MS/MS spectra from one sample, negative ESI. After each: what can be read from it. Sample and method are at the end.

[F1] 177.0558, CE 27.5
(134.0376,55) (162.0325,999)(C9H6O3-•) (163.0359,46) (177.0559,105)(C10H9O3- (precursor))
ID: Ion C10H9O3-, likely [M-H]- of C10H10O3; structure open.
Structure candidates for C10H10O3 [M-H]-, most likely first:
- Coniferyl aldehyde, COc1cc(C=CC=O)ccc1O (26%)
- 6-hydroxy-5-methoxy-2,3-dihydroinden-1-one, COc1cc2c(cc1O)C(=O)CC2 (5%)
- 3-(3-hydroxy-4-methoxyphenyl)prop-2-enal, COc1ccc(C=CC=O)cc1O (3%)
- 7-hydroxy-5-methoxy-2,3-dihydroinden-1-one, COc1cc(O)c2c(c1)CCC2=O (3%)
- not listed (63%)

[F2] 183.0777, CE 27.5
(58.0298,296)(C2H4NO-) (96.0457,303)(C5H6NO- (loss of C3H5NO2)) (97.0409,177)(C4H5N2O- (loss of C4H6O2)) (98.0249,145)(C4H4NO2- (loss of C4H7NO)) (99.0565,999)(C4H7N2O- (loss of C4H4O2)) (108.0456,205)(C6H6NO- (loss of C2H5NO2)) (112.0406,188)(C5H6NO2- (loss of C3H5NO)) (112.0770,287)(C6H10NO- (loss of C2HNO2)) (113.0357,94)(C4H5N2O2- (loss of C4H6O)) (124.0406,169)(C6H6NO2- (loss of C2H5NO)) (125.0482,158)(C6H7NO2-•) (126.0567,90)(C6H8NO2- (loss of C2H3NO)) (127.0514,245)(C5H7N2O2- (loss of C3H4O)) (137.0723,91)(C7H9N2O- (loss of CH2O2)) (140.0720,375)(C7H10NO2- (loss of HNCO)) (155.0829,374)(C7H11N2O2- (loss of CO)) (165.0673,219)(C8H9N2O2- (loss of H2O)) (183.0780,489)(C8H11N2O3- (precursor))
ID: Ion formula C8H11N2O3-; adduct and structure open.

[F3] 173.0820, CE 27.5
(59.0139,927)(C2H3O2-) (67.0190,41)(C4H3O-) (71.0139,20) (78.9591,22) (83.0504,28) (85.0660,250)(C5H9O- (loss of C3H4O3)) (93.0347,141)(C6H5O- (loss of C2H8O3)) (111.0090,46)(C5H3O3- (loss of C3H10O)) (111.0452,29) (111.0818,138)(C7H11O- (loss of CH2O3)) (113.0610,130)(C6H9O2- (loss of C2H4O2)) (131.0717,999)(C6H11O3- (loss of C2H2O)) (132.0750,34) (145.0488,33) (173.0821,65)(C8H13O4- (precursor))
ID: Ion formula C8H13O4-; adduct and structure open.

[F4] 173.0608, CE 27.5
(68.9982,10)(C3HO2-) (69.0893,26) (93.0348,9)(C6H5O- (loss of C5H4O)) (95.0140,15)(C5H3O2- (loss of C6H6)) (101.0244,11) (101.0398,12)(C8H5- (loss of C3H4O2)) (103.0554,13)(C8H7- (loss of C3H2O2)) (117.0346,10)(C8H5O- (loss of C3H4O)) (117.0712,7)(C9H9- (loss of C2O2)) (127.0557,7)(C10H7- (loss of CH2O2)) (129.0714,7)(C10H9- (loss of CO2)) (130.0425,22)(C9H6O-•) (131.0504,94)(C9H7O- (loss of C2H2O)) (143.0505,7)(C10H7O- (loss of CH2O)) (145.0295,10)(C9H5O2- (loss of C2H4)) (145.0661,92)(C10H9O- (loss of CO)) (155.0507,9)(C11H7O- (loss of H2O)) (173.0609,999)(C11H9O2- (precursor))
ID: Ion formula C11H9O2-; adduct and structure open.

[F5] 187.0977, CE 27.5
(57.0345,30)(C3H5O-) (97.0660,132)(C6H9O- (loss of C3H6O3)) (123.0818,56)(C8H11O- (loss of CH2O2 + H2O)) (125.0974,999)(C8H13O- (loss of CH2O3)) (126.1006,41) (169.0874,21)(C9H13O3- (loss of H2O)) (187.0977,436)(C9H15O4- (precursor))
ID: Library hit: Azelaic acid; C9H16O4; [M-H]-; O=C(O)CCCCCCCC(=O)O. Lipid shorthand: FA 9:1;O2. (Lipids and lipid-like molecules > Fatty Acyls).

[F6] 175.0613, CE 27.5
(59.0138,90)(C2H3O2- acetate or sugar cross-ring ion) (85.0660,440)(C5H9O- (loss of C2H2O4)) (113.0610,378)(C6H9O2- (loss of CH2O3)) (115.0402,999)(C5H7O3- (piece *C(O)(C(=O)O)C(C)C)) (116.0434,30) (131.0715,84)(C6H11O3- (loss of CO2)) (157.0509,92)(C7H9O4- (loss of H2O)) (175.0613,439)(C7H11O5- (precursor))
ID: C7H12O5, seen as [M-H]-. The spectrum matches 2-Isopropylmalic acid, CC(C)C(O)(CC(=O)O)C(=O)O (MSI level 2).

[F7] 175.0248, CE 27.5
(55.0188,69)(C3H3O-) (57.0345,90)(C3H5O-) (59.0138,999)(C2H3O2-) (67.0191,38) (71.0139,744)(C3H3O2-) (72.9931,100)(C2HO3-) (73.0295,62)(C3H5O2-) (75.0088,280)(C2H3O3-) (85.0296,827)(C4H5O2- (loss of C2H2O4)) (87.0088,244)(C3H3O3- (loss of C3H4O3)) (89.0246,128)(C3H5O3- (loss of C3H2O3)) (95.0139,212)(C5H3O2- (loss of CH4O4)) (99.0090,283)(C4H3O3- (loss of C2H4O3)) (103.0036,75)(C3H3O4- (loss of C3H4O2)) (113.0246,317)(C5H5O3- (loss of CH2O3)) (115.0039,76)(C4H3O4- (loss of C2H4O2)) (117.0194,109)(C4H5O4- (loss of C2H2O2)) (129.0195,77)(C5H5O4- (loss of CH2O2))
ID: Ion formula C6H7O6-; adduct and structure open.

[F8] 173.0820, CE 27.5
(57.0345,50)(C3H5O-) (59.0138,37) (83.0503,141)(C5H7O- (loss of C3H6O3)) (93.0346,56) (109.0660,40)(C7H9O- (loss of CH2O2 + H2O)) (111.0817,999)(C7H11O- (loss of CH2O3)) (112.0851,45) (129.0923,60)(C7H13O2- (loss of CO2)) (131.0716,28) (173.0821,322)(C8H13O4- (precursor))
ID: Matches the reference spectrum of Suberic acid. Formula C8H14O4, ion [M-H]-, structure O=C(O)CCCCCCC(=O)O. Shorthand FA 8:1;O2.

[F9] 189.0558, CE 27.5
(59.0137,25) (68.9982,98)(C3HO2-) (69.0845,40) (79.9575,154) (83.0139,676)(C4H3O2-) (117.0348,23) (119.0504,305)(C8H7O- (loss of C3H2O2)) (120.0538,16) (133.0661,18) (143.0502,19) (145.0294,42)(C9H5O2- (loss of C2H4O)) (145.0658,53)(C10H9O- (loss of CO2)) (147.0453,504)(C9H7O2- (loss of C2H2O)) (148.0490,19) (161.0242,14) (164.9833,22) (171.0452,27) (189.0558,999)(C11H9O3- (precursor))
ID: Ion C11H9O3-, likely [M-H]- of C11H10O3; structure open.
Structure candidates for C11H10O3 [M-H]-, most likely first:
- 2-(4-hydroxyphenyl)-2,3-dihydropyran-4-one, O=C1C=COC(c2ccc(O)cc2)C1 (11%)
- 5-hydroxy-2-phenyl-2,3-dihydropyran-4-one, O=C1CC(c2ccccc2)OC=C1O (3%)
- 1-(2-hydroxy-2H-chromen-3-yl)ethanone, CC(=O)C1=Cc2ccccc2OC1O (3%)
- not listed (83%)

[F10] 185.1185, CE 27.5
(59.0140,29)(C2H3O2-) (137.0977,10) (139.1130,13) (141.0919,9) (149.0972,31)(C10H13O- (loss of 2 H2O)) (155.1080,394)(C9H15O2- (loss of CH2O)) (156.1116,14) (167.1079,342)(C10H15O2- (loss of H2O)) (168.1115,12) (183.1037,9) (185.1185,999)(C10H17O3- (precursor))
ID: Ion C10H17O3-, likely [M-H]- of C10H18O3; structure open.

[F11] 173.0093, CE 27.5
(58.0299,107) (67.0190,75)(C4H3O-) (71.0139,559)(C3H3O2-) (73.0296,94)(C3H5O2- (loss of C3O4)) (78.9590,81) (85.0296,536)(C4H5O2- (loss of C2O4)) (87.0086,90)(C3H3O3- (loss of C3H2O3)) (93.0348,148) (96.9698,169) (99.0089,230)(C4H3O3- (loss of C2H2O3)) (100.0770,89) (111.0089,653)(C5H3O3- (loss of CH2O3)) (112.9882,418)(C4HO4- (loss of C2H4O2)) (124.9882,282) (128.0719,188) (129.0196,85)(C5H5O4- (loss of CO2)) (131.0828,663) (142.9988,999)(C5H3O5- (loss of CH2O))
ID: Ion formula C6H5O6-; adduct and structure open.

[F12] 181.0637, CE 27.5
(59.0138,221) (71.0139,269) (73.0295,74) (78.9591,999)(O3P-) (83.0140,22) (85.0295,49) (89.0245,138) (93.0347,35) (97.0297,22) (101.0245,169) (109.0297,22) (113.0247,26) (119.0352,24) (123.0088,36) (139.0168,407)(C3H8O4P- (loss of C3H6)) (151.0038,96) (166.0273,144)
ID: Ion C6H14O4P-, likely [M-H]- of C6H15O4P; structure open. Likely class: Organic phosphoric acids and derivatives.
Structure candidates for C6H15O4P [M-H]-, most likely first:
- Diisopropylphosphate, CC(C)OP(=O)(O)OC(C)C (41%)
- dipropyl hydrogen phosphate, CCCOP(=O)(O)OCCC (10%)
- not listed (49%)

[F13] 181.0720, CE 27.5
(55.0188,55)(C3H3O-) (57.0345,36)(C3H5O-) (59.0139,845)(C2H3O2-) (61.9884,108) (71.0139,949)(C3H3O2-) (73.0295,220)(C3H5O2-) (78.9591,141) (83.0140,105)(C4H3O2- (loss of C2H10O4)) (85.0296,161)(C4H5O2- (loss of C2H8O4)) (89.0246,579)(C3H5O3- (loss of C3H8O3)) (97.0296,49)(C5H5O2- (loss of CH8O4)) (101.0245,999)(C4H5O3- (loss of C2H8O3)) (113.0247,97)(C5H5O3- (loss of CH8O3)) (119.0351,119)(C4H7O4- (loss of C2H6O2)) (131.0347,54)(C5H7O4- (loss of CH6O2)) (163.0613,149)(C6H11O5- (loss of H2O)) (166.0275,53) (181.0720,675)(C6H13O6- (precursor))
ID: Level 3: C6H14O6 | [M-H]- | Mannitol or isomer | OCC(O)C(O)C(O)C(O)CO. Belongs to Organic oxygen compounds / Organooxygen compounds.

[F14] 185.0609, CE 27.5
(55.0188,22) (65.0033,50)(C4HO-) (101.0397,47)(C8H5- (loss of C4H4O2)) (119.0504,21) (143.0504,999)(C10H7O- (loss of C2H2O)) (144.0538,45) (145.0297,548)(C9H5O2- (loss of C3H4)) (146.0331,22) (185.0609,111)(C12H9O2- (precursor))
ID: Ion C12H9O2-, likely [M-H]- of C12H10O2; structure open.
Structure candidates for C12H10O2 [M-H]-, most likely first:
- 2-Methyl-6-phenyl-4H-pyran-4-one, Cc1cc(=O)cc(-c2ccccc2)o1 (33%)
- not listed (67%)

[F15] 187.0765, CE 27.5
(81.0346,85)(C5H5O-) (83.0139,109)(C4H3O2-) (109.0295,48)(C6H5O2- (loss of C6H6)) (117.0349,59)(C8H5O- (loss of C4H6O)) (130.0426,38) (143.0504,82)(C10H7O- (loss of C2H4O)) (145.0661,420)(C10H9O- (loss of C2H2O)) (169.0656,47)(C12H9O- (loss of H2O)) (172.0531,999)(C11H8O2-•) (173.0573,40) (187.0766,490)(C12H11O2- (precursor))
ID: Ion formula C12H11O2-; adduct and structure open.

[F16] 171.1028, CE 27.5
(58.0060,7) (61.9883,7) (68.9982,7)(C3HO2-) (89.0248,9)(C3H5O3- (loss of C6H10)) (99.0089,34)(C4H3O3- (loss of C5H12)) (99.0815,9)(C6H11O- (loss of C3H4O2)) (99.9261,26) (109.0660,8)(C7H9O- (loss of C2H6O2)) (125.0975,42)(C8H13O- (loss of CH2O2)) (127.0308,7) (127.0770,44)(C7H11O2- (loss of C2H4O)) (127.1131,66)(C8H15O- (loss of CO2)) (127.1223,9) (130.0876,16) (136.8633,17) (144.0456,15) (153.0922,20)(C9H13O2- (loss of H2O)) (171.1029,999)(C9H15O3- (precursor))
ID: Ion formula C9H15O3-; adduct and structure open.

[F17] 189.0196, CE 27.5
(105.0349,62)(C7H5O- (loss of C3O3)) (121.0296,37) (160.0169,112) (161.0246,999)(C9H5O3- (loss of CO)) (162.0282,42) (189.0192,82)(C10H5O4- (precursor))
ID: Ion C10H5O4-, likely [M-H]- of C10H6O4; structure open.
Structure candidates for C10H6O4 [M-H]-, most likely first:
- Ayapin, O=c1ccc2cc3c(cc2o1)OCO3 (14%)
- 5,8-Dihydroxy-1,4-naphthoquinone, O=C1C=CC(=O)c2c(O)ccc(O)c21 (6%)
- 7-hydroxy-1-oxo-1H-isochromene-3-carbaldehyde, O=Cc1cc2ccc(O)cc2c(=O)o1 (5%)
- 6H-cyclopenta[g][1,3]benzodioxole-7,8-dione, O=C1Cc2ccc3c(c2C1=O)OCO3 (5%)
- 5,8-dihydroxynaphthalene-1,2-dione, O=C1C=Cc2c(O)ccc(O)c2C1=O (3%)
- not listed (67%)

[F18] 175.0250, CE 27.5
(55.0188,50) (57.0345,151)(C3H5O-) (59.0138,214)(C2H3O2-) (69.0346,70)(C4H5O-) (71.0139,129)(C3H3O2-) (72.0092,35) (72.9931,662)(C2HO3-) (73.0295,672)(C3H5O2-) (83.0139,71)(C4H3O2- (loss of C2H4O4)) (85.0296,999)(C4H5O2- (loss of C2H2O4)) (87.0090,39)(C3H3O3- (loss of C3H4O3)) (89.0358,156) (95.0140,236)(C5H3O2- (loss of CH4O4)) (99.0089,234)(C4H3O3- (loss of C2H4O3)) (101.0245,646)(C4H5O3- (loss of C2H2O3)) (113.0246,801)(C5H5O3- (loss of CH2O3)) (131.0352,69)(C5H7O4- (loss of CO2)) (157.0142,79)(C6H5O5- (loss of H2O))
ID: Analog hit: 1,6-anhydro-b-glucose | OC1C2COC(O2)C(O)C1O | [M-H]- | delta +13.9793 | +O -H2. That gives C6H8O6 ([M-H]-). Likely change: CH2 oxidized to a carbonyl. The formula is firmer than the structure.

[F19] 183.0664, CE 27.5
(67.0189,35) (69.0345,44)(C4H5O-) (81.0347,30) (97.0295,62)(C5H5O2- (loss of C4H6O2)) (107.0138,44) (111.0089,39) (121.0297,93)(C7H5O2- (loss of C2H6O2)) (122.0376,193)(C7H6O2-•) (125.0244,158)(C6H5O3- (loss of C3H6O)) (135.0090,88) (138.0324,41) (149.0245,48)(C8H5O3- (loss of CH6O)) (150.0325,194)(C8H6O3-•) (153.0195,999)(C7H5O4- (loss of C2H6)) (153.0558,316)(C8H9O3- (loss of CH2O)) (154.0226,35) (168.0429,994)(C8H8O4-•) (183.0663,979)(C9H11O4- (precursor))
ID: Ion C9H11O4-, likely [M-H]- of C9H12O4; structure open.
Structure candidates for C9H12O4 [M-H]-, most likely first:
- COc1cc(CO)cc(OC)c1O (13%)
- not listed (87%)

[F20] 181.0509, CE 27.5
(123.0090,183) (151.0039,905) (152.0072,29) (165.0197,25) (166.0273,999)(C8H6O4-•) (167.0306,45) (181.0509,135)(C9H9O4- (precursor))
ID: Ion formula C9H9O4-; adduct and structure open. Likely class: Phenols.

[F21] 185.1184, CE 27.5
(59.0139,377)(C2H3O2-) (71.0139,42)(C3H3O2-) (71.0503,61)(C4H7O-) (115.0403,999)(C5H7O3- (loss of C5H10)) (116.0436,30) (139.1131,39) (167.1078,160)(C10H15O2- (loss of H2O)) (183.1030,36) (185.1185,716)(C10H17O3- (precursor))
ID: Ion C10H17O3-, likely [M-H]- of C10H18O3; structure open.

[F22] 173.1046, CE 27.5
(61.9884,39) (78.9591,70) (96.9698,99) (111.0090,59) (131.0828,999)(C5H11N2O2- (loss of CH2N2)) (132.0866,29) (156.0779,26)(C6H10N3O2- (loss of NH3)) (173.1047,36)(C6H13N4O2- (precursor))
ID: [M-H]-, C6H14N4O2, N=C(N)NCCCC(N)C(=O)O, Arginine [level 2].

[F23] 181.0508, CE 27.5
(123.0090,184) (151.0039,924) (152.0072,36) (165.0195,20) (166.0273,999)(C8H6O4-•) (167.0306,41) (181.0509,111)(C9H9O4- (precursor))
ID: Ion formula C9H9O4-; adduct and structure open. Likely class: Phenols.

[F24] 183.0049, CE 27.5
(65.0031,5) (67.0188,14) (68.9982,6) (69.0346,10) (69.1014,14) (79.0189,7) (95.0140,91)(C5H3O2- (loss of CN2O3)) (97.0297,9) (109.0171,83)(C5H3NO2-•) (111.0087,8) (123.0090,232) (124.0124,9) (125.0119,15) (137.0120,74) (153.0070,202) (154.0101,5) (167.9939,8) (183.0049,999)(C6H3N2O5- (precursor))
ID: [M-H]- of 2,4-Dinitrophenol (C6H4N2O5); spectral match. c1cc(O)c([N+](=O)[O-])cc1[N+](=O)[O-].

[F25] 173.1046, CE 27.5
(131.0828,999)(C5H11N2O2- (loss of CH2N2)) (132.0864,25) (156.0782,24) (173.1047,44)(C6H13N4O2- (precursor))
ID: [M-H]- of C6H14N4O2: Arginine, NC(N)=NCCCC(N)C(=O)O. Likely class: Carboxylic acids and derivatives.
Structure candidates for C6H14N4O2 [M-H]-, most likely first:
- Arginine, NC(N)=NCCCC(N)C(=O)O (92%)
- not listed (8%)

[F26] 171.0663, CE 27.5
(58.0059,23) (67.0553,23) (95.0503,39) (96.0220,25) (99.0090,33) (101.0610,32) (111.0453,101)(C6H7O2- (loss of C2H4O2)) (124.0167,136)(C6H4O3-•) (127.0766,38) (129.0562,21) (139.0403,999)(C7H7O3- (loss of CH4O)) (140.0436,34) (171.0670,49)(C8H11O4- (precursor))
ID: Ion formula C8H11O4-; adduct and structure open.

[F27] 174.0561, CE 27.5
(59.0137,16) (116.0508,439)(C8H6N- (loss of C2H2O2)) (117.0542,18) (128.0508,298)(C9H6N- (loss of CH2O2)) (128.0712,14) (129.0544,14) (130.0664,665)(C9H8N- (loss of CO2)) (131.0697,51) (144.0457,98)(C9H6NO- (loss of CH2O)) (146.0613,673)(C9H8NO- (loss of CO)) (147.0643,31) (156.0458,94)(C10H6NO- (loss of H2O)) (172.0407,41) (174.0561,999)(C10H8NO2- (precursor))
ID: Ion formula C10H8NO2-; adduct and structure open.

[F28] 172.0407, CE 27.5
(116.0507,22) (144.0457,999)(C9H6NO- (loss of CO)) (145.0493,55) (172.0406,455)(C10H6NO2- (precursor))
ID: Ion C10H6NO2-, likely [M-H]- of C10H7NO2; structure open.
Structure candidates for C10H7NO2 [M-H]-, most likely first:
- N-Phenylmaleimide, O=C1C=CC(=O)N1c1ccccc1 (17%)
- 1-Nitroso-2-naphthol, O=Nc1c(O)ccc2ccccc12 (8%)
- 8-Hydroxyquinoline-2-carboxaldehyde, O=Cc1ccc2cccc(O)c2n1 (3%)
- not listed (72%)

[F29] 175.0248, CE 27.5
(57.0348,103)(C3H5O-) (59.0138,999)(C2H3O2-) (68.9983,75)(C3HO2-) (71.0139,462)(C3H3O2-) (72.9931,100)(C2HO3-) (75.0087,248)(C2H3O3-) (85.0295,708)(C4H5O2- (loss of C2H2O4)) (87.0089,282)(C3H3O3- (loss of C3H4O3)) (89.0245,123)(C3H5O3- (loss of C3H2O3)) (95.0138,183)(C5H3O2- (loss of CH4O4)) (99.0089,214)(C4H3O3- (loss of C2H4O3)) (113.0248,299)(C5H5O3- (loss of CH2O3)) (115.0039,113)(C4H3O4- (loss of C2H4O2))
ID: Ion formula C6H7O6-; adduct and structure open.

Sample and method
Species named by the depositors: Scutellaria barbata
Instrument: Q Exactive
Project: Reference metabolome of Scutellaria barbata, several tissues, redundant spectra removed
